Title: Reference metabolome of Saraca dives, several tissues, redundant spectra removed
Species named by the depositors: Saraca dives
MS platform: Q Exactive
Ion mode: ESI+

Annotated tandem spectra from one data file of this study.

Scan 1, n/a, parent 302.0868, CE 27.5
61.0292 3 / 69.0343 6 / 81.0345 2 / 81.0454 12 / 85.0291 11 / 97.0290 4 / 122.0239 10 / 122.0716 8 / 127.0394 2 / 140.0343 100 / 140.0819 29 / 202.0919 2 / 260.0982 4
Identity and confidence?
Likely formula C12H15NO8 ([M+H]+, ion C12H16NO8+).
Peak assignments: 140.0343: C6H6NO3+; 122.0239: C6H4NO2+; 85.0291: C4H5O2+; 69.0343: C4H5O+
Possible structures for C12H15NO8 [M+H]+ (probability): O=C(O)c1cn(C2OC(CO)C(O)C(O)C2O)ccc1=O (in silico) (0.10); O=C(O)c1cnccc1OC1OC(CO)C(O)C(O)C1O (0.07); not listed (0.83)

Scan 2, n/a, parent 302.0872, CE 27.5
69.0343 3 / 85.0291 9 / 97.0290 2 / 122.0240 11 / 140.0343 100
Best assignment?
Ion formula C12H16NO8+; adduct and structure open.
Peak assignments: 140.0343: C6H6NO3+; 122.0240: C6H4NO2+; 85.0291: C4H5O2+

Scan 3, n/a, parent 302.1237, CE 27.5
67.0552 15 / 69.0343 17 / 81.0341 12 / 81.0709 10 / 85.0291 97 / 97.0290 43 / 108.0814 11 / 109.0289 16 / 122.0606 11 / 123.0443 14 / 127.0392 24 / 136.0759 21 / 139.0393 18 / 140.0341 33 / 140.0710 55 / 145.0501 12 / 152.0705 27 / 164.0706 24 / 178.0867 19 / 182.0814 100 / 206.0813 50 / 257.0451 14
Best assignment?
Likely formula C13H19NO7 ([M+H]+, ion C13H20NO7+).
Peak assignments: 206.0813: C11H12NO3+; 182.0814: C9H12NO3+; 178.0867: C10H12NO2+; 164.0706: C9H10NO2+; 152.0705: C8H10NO2+; 145.0501: C6H9O4+; 140.0710: C7H10NO2+; 140.0341: C6H6NO3+; 139.0393: C7H7O3+; 136.0759: C8H10NO+; 127.0392: C6H7O3+; 123.0443: C7H7O2+; 122.0606: C7H8NO+; 109.0289: C6H5O2+; 108.0814: C7H10N+; 97.0290: C5H5O2+; 85.0291: C4H5O2+; 81.0709: C6H9+; 81.0341: C5H5O+; 69.0343: C4H5O+; 67.0552: C5H7+
Possible structures for C13H19NO7 [M+H]+ (probability): CCC1=C(C)C(=O)N(C2OC(CO)C(O)C(O)C2O)C1=O (0.35); not listed (0.65)

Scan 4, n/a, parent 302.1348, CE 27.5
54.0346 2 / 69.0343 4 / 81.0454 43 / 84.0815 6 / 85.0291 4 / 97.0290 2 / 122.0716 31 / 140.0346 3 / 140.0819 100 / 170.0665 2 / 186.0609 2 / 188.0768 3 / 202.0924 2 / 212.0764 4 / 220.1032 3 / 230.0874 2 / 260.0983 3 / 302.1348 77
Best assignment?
Likely formula C12H19N3O6 ([M+H]+, ion C12H20N3O6+). Class: Organooxygen compounds.
Peak assignments: 302.1348: precursor; 140.0819: C6H10N3O+; 122.0716: C6H8N3+; 85.0291: C4H5O2+; 84.0815: C5H10N+; 81.0454: C4H5N2+
Possible structures for C12H19N3O6 [M+H]+ (probability): Cc1ncc(COC2OC(CO)C(O)C(O)C2O)c(N)n1 (in silico) (0.16); not listed (0.84)

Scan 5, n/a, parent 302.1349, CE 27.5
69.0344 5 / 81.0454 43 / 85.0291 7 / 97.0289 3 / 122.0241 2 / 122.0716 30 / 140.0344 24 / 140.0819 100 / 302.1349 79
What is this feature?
Likely formula C12H19N3O6 ([M+H]+, ion C12H20N3O6+). Class: Organooxygen compounds.
Peak assignments: 302.1349: precursor; 140.0819: C6H10N3O+; 140.0344: C6H6NO3+; 122.0716: C6H8N3+; 85.0291: C4H5O2+; 81.0454: C4H5N2+; 69.0344: C4H5O+
Possible structures for C12H19N3O6 [M+H]+ (probability): Cc1ncc(COC2OC(CO)C(O)C(O)C2O)c(N)n1 (in silico) (0.16); not listed (0.84)

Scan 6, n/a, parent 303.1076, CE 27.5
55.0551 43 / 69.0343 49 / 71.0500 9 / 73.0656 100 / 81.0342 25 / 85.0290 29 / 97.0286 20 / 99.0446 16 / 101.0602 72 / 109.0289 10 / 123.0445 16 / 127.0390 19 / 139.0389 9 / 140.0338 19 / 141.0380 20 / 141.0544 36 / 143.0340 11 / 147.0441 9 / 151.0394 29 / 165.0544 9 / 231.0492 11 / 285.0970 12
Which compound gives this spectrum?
Ion formula C13H19O8+; adduct and structure open.
Peak assignments: 285.0970: C13H17O7+; 165.0544: C9H9O3+; 151.0394: C8H7O3+; 147.0441: C9H7O2+; 143.0340: C6H7O4+; 141.0544: C7H9O3+; 139.0389: C7H7O3+; 127.0390: C6H7O3+; 123.0445: C7H7O2+; 109.0289: C6H5O2+; 101.0602: C5H9O2+; 99.0446: C5H7O2+; 97.0286: C5H5O2+; 85.0290: C4H5O2+; 81.0342: C5H5O+; 73.0656: C4H9O+; 71.0500: C4H7O+; 69.0343: C4H5O+; 55.0551: C4H7+

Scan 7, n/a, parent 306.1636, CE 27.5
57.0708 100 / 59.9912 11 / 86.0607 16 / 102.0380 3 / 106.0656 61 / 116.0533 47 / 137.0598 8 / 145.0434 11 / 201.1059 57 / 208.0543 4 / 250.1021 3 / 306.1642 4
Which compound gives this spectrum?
Neutral formula C16H23N3OS ([M+H]+); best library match buprofezin, SMILES CC(C)N1C(=O)N(c2ccccc2)CSC1=NC(C)(C)C.
Peak assignments: 306.1642: precursor; 250.1021: C12H16N3OS+; 208.0543: C9H10N3OS+; 201.1059: C9H17N2OS+; 145.0434: C5H9N2OS+; 116.0533: C5H10NS+; 106.0656: C7H8N+; 102.0380: C4H8NS+; 86.0607: C4H8NO+; 59.9912: CH2NS+; 57.0708: C4H9+

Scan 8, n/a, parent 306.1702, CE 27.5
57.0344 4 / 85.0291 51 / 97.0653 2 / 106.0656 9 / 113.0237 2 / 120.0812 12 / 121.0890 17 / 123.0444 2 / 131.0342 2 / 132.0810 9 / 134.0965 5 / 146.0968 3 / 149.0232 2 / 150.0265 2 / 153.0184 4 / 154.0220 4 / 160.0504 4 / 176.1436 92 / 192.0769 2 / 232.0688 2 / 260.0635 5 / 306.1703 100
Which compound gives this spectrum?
Ion formula C17H24NO4+; adduct and structure open.
Peak assignments: 306.1703: precursor; 176.1436: C12H18N+; 153.0184: C7H5O4+; 134.0965: C9H12N+; 132.0810: C9H10N+; 121.0890: C8H11N+•; 120.0812: C8H10N+; 106.0656: C7H8N+; 85.0291: C4H5O2+

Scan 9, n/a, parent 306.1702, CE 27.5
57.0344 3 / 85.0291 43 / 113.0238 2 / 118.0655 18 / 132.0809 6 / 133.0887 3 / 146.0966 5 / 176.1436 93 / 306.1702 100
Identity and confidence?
Ion formula C17H24NO4+; adduct and structure open.
Peak assignments: 306.1702: precursor; 176.1436: C12H18N+; 146.0966: C10H12N+; 132.0809: C9H10N+; 118.0655: C8H8N+; 85.0291: C4H5O2+

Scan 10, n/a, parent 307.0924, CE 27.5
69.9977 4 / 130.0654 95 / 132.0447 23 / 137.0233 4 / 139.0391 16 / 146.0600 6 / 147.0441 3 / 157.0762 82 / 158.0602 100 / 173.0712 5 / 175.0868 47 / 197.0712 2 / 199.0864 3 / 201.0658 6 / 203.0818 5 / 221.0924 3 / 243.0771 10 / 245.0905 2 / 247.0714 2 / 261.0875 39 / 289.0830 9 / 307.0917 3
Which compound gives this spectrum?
Likely formula C14H14N2O6 ([M+H]+, ion C14H15N2O6+).
Peak assignments: 307.0917: precursor; 289.0830: C14H13N2O5+; 261.0875: C13H13N2O4+; 243.0771: C13H11N2O3+; 203.0818: C11H11N2O2+; 201.0658: C11H9N2O2+; 175.0868: C10H11N2O+; 173.0712: C10H9N2O+; 158.0602: C10H8NO+; 157.0762: C10H9N2+; 146.0600: C9H8NO+; 139.0391: C7H7O3+; 132.0447: C8H6NO+; 130.0654: C9H8N+

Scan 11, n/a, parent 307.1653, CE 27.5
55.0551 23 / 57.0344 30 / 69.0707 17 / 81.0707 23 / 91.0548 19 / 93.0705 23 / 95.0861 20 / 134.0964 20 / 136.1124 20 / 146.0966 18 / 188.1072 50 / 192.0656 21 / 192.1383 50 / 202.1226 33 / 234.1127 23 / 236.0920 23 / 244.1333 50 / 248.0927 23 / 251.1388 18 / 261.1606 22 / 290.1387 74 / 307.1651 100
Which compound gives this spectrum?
Ion formula C16H23N2O4+; adduct and structure open.
Peak assignments: 307.1651: precursor; 290.1387: C16H20NO4+; 261.1606: C15H21N2O2+; 251.1388: C13H19N2O3+; 248.0927: C13H14NO4+; 244.1333: C15H18NO2+; 236.0920: C12H14NO4+; 234.1127: C13H16NO3+; 202.1226: C13H16NO+; 192.1383: C12H18NO+; 192.0656: C10H10NO3+; 188.1072: C12H14NO+; 146.0966: C10H12N+; 136.1124: C9H14N+; 134.0964: C9H12N+; 95.0861: C7H11+; 93.0705: C7H9+; 91.0548: C7H7+; 81.0707: C6H9+; 69.0707: C5H9+; 57.0344: C3H5O+; 55.0551: C4H7+

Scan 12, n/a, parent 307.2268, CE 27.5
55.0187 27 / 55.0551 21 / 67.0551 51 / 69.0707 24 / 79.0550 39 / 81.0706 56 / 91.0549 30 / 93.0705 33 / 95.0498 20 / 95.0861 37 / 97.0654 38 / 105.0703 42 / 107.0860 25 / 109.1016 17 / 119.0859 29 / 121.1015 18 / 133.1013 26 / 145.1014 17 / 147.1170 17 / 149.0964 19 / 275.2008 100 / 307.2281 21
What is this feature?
Ion formula C19H31O3+; adduct and structure open.
Peak assignments: 307.2281: precursor; 275.2008: C18H27O2+; 149.0964: C10H13O+; 147.1170: C11H15+; 145.1014: C11H13+; 133.1013: C10H13+; 121.1015: C9H13+; 119.0859: C9H11+; 109.1016: C8H13+; 107.0860: C8H11+; 105.0703: C8H9+; 97.0654: C6H9O+; 95.0861: C7H11+; 95.0498: C6H7O+; 93.0705: C7H9+; 91.0549: C7H7+; 81.0706: C6H9+; 79.0550: C6H7+; 69.0707: C5H9+; 67.0551: C5H7+; 55.0551: C4H7+; 55.0187: C3H3O+
Possible structures for C19H30O3 [M+H]+ (probability): CCC=CCC1C(=O)C=CC1CCCCCCCC(=O)OC (0.10); not listed (0.90)

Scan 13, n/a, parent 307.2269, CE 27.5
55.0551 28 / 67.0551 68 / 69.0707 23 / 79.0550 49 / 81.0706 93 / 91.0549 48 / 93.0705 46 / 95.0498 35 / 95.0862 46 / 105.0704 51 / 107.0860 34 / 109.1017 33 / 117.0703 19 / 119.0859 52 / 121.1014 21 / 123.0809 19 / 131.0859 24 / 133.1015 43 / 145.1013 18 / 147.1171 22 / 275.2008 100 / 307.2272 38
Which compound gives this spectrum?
Ion formula C19H31O3+; adduct and structure open.
Peak assignments: 307.2272: precursor; 275.2008: C18H27O2+; 147.1171: C11H15+; 145.1013: C11H13+; 133.1015: C10H13+; 131.0859: C10H11+; 123.0809: C8H11O+; 121.1014: C9H13+; 119.0859: C9H11+; 117.0703: C9H9+; 109.1017: C8H13+; 107.0860: C8H11+; 105.0704: C8H9+; 95.0862: C7H11+; 95.0498: C6H7O+; 93.0705: C7H9+; 91.0549: C7H7+; 81.0706: C6H9+; 79.0550: C6H7+; 69.0707: C5H9+; 67.0551: C5H7+; 55.0551: C4H7+
Possible structures for C19H30O3 [M+H]+ (probability): CCC=CCC1C(=O)C=CC1CCCCCCCC(=O)OC (0.10); not listed (0.90)

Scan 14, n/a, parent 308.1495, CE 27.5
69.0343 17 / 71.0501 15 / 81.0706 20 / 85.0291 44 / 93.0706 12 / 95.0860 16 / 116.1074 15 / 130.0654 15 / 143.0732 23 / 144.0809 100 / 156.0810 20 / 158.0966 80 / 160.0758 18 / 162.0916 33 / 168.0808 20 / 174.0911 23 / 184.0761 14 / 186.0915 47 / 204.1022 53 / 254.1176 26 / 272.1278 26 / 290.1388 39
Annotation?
Likely formula C16H21NO5 ([M+H]+, ion C16H22NO5+).
Peak assignments: 290.1388: C16H20NO4+; 272.1278: C16H18NO3+; 254.1176: C16H16NO2+; 204.1022: C12H14NO2+; 186.0915: C12H12NO+; 174.0911: C11H12NO+; 168.0808: C12H10N+; 162.0916: C10H12NO+; 160.0758: C10H10NO+; 158.0966: C11H12N+; 156.0810: C11H10N+; 144.0809: C10H10N+; 143.0732: C10H9N+•; 130.0654: C9H8N+; 116.1074: C6H14NO+; 95.0860: C7H11+; 93.0706: C7H9+; 85.0291: C4H5O2+; 81.0706: C6H9+; 71.0501: C4H7O+; 69.0343: C4H5O+
Possible structures for C16H21NO5 [M+H]+ (probability): CC1OC(OCCc2c[nH]c3ccccc23)C(O)C(O)C1O (in silico) (0.07); CC1OC(n2cc(CCO)c3ccccc32)C(O)C(O)C1O (in silico) (0.07); not listed (0.86)

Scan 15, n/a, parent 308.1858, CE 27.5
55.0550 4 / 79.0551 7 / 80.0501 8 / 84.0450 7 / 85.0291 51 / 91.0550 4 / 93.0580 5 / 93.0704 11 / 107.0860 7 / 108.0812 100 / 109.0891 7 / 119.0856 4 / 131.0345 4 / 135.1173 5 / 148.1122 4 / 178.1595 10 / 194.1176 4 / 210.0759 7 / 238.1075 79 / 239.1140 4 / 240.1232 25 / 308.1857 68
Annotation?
Ion formula C17H26NO4+; adduct and structure open. Class: Carboxylic acids and derivatives.
Peak assignments: 308.1857: precursor; 240.1232: C12H18NO4+; 238.1075: C12H16NO4+; 210.0759: C10H12NO4+; 178.1595: C12H20N+; 148.1122: C10H14N+; 135.1173: C10H15+; 131.0345: C5H7O4+; 119.0856: C9H11+; 108.0812: C7H10N+; 107.0860: C8H11+; 93.0704: C7H9+; 91.0550: C7H7+; 85.0291: C4H5O2+; 84.0450: C4H6NO+; 80.0501: C5H6N+; 79.0551: C6H7+

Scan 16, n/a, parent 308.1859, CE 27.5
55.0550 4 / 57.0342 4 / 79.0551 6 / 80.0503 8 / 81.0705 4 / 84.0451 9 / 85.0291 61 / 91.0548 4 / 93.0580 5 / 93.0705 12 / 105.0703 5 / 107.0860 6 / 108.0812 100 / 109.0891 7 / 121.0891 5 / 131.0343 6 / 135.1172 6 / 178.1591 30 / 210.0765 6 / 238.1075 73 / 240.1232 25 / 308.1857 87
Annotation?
Ion formula C17H26NO4+; adduct and structure open. Class: Carboxylic acids and derivatives.
Peak assignments: 308.1857: precursor; 240.1232: C12H18NO4+; 238.1075: C12H16NO4+; 210.0765: C10H12NO4+; 178.1591: C12H20N+; 135.1172: C10H15+; 131.0343: C5H7O4+; 108.0812: C7H10N+; 107.0860: C8H11+; 105.0703: C8H9+; 93.0705: C7H9+; 91.0548: C7H7+; 85.0291: C4H5O2+; 84.0451: C4H6NO+; 81.0705: C6H9+; 80.0503: C5H6N+; 79.0551: C6H7+; 55.0550: C4H7+

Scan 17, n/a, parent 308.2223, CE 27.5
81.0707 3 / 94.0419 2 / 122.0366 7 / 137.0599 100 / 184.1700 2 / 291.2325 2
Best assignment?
[M+H]+ of Dihydrocapsaicin (C18H29NO3); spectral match. COc1cc(CNC(=O)CCCCCCC(C)C)ccc1O Could also be n-vanillyldecanamide (CCCCCCCCCC(=O)NCc1ccc(O)c(OC)c1). Class: Benzenoids / Phenols.
Peak assignments: 184.1700: C11H22NO+; 137.0599: C8H9O2+; 81.0707: C6H9+

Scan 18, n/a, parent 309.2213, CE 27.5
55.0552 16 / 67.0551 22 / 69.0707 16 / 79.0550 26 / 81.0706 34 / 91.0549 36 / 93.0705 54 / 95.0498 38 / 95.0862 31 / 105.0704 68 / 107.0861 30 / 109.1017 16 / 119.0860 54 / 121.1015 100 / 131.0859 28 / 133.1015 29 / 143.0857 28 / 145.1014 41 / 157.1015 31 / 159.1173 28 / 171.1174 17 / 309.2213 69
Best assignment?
Ion formula C22H29O+; adduct and structure open.
Peak assignments: 309.2213: precursor; 171.1174: C13H15+; 159.1173: C12H15+; 157.1015: C12H13+; 145.1014: C11H13+; 143.0857: C11H11+; 133.1015: C10H13+; 131.0859: C10H11+; 121.1015: C9H13+; 119.0860: C9H11+; 109.1017: C8H13+; 107.0861: C8H11+; 105.0704: C8H9+; 95.0862: C7H11+; 95.0498: C6H7O+; 93.0705: C7H9+; 91.0549: C7H7+; 81.0706: C6H9+; 79.0550: C6H7+; 69.0707: C5H9+; 67.0551: C5H7+; 55.0552: C4H7+

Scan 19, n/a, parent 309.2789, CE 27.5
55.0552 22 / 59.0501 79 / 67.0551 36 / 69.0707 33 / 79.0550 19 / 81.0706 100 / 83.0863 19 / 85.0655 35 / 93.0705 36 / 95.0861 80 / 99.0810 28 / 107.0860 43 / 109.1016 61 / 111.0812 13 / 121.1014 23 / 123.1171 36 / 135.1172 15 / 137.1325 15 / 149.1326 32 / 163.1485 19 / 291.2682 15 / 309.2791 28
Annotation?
Ion formula C20H37O2+; adduct and structure open. Class: Fatty Acyls.
Peak assignments: 309.2791: precursor; 291.2682: C20H35O+; 163.1485: C12H19+; 149.1326: C11H17+; 137.1325: C10H17+; 135.1172: C10H15+; 123.1171: C9H15+; 121.1014: C9H13+; 111.0812: C7H11O+; 109.1016: C8H13+; 107.0860: C8H11+; 99.0810: C6H11O+; 95.0861: C7H11+; 93.0705: C7H9+; 85.0655: C5H9O+; 83.0863: C6H11+; 81.0706: C6H9+; 79.0550: C6H7+; 69.0707: C5H9+; 67.0551: C5H7+; 59.0501: C3H7O+; 55.0552: C4H7+

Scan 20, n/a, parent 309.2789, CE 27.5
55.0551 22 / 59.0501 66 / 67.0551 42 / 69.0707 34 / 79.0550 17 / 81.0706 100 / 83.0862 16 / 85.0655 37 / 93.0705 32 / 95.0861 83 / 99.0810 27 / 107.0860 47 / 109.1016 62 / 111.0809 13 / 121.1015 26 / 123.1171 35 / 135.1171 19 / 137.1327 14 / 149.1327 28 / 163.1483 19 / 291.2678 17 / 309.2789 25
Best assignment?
Ion formula C20H37O2+; adduct and structure open. Class: Fatty Acyls.
Peak assignments: 309.2789: precursor; 291.2678: C20H35O+; 163.1483: C12H19+; 149.1327: C11H17+; 137.1327: C10H17+; 135.1171: C10H15+; 123.1171: C9H15+; 121.1015: C9H13+; 111.0809: C7H11O+; 109.1016: C8H13+; 107.0860: C8H11+; 99.0810: C6H11O+; 95.0861: C7H11+; 93.0705: C7H9+; 85.0655: C5H9O+; 83.0862: C6H11+; 81.0706: C6H9+; 79.0550: C6H7+; 69.0707: C5H9+; 67.0551: C5H7+; 59.0501: C3H7O+; 55.0551: C4H7+
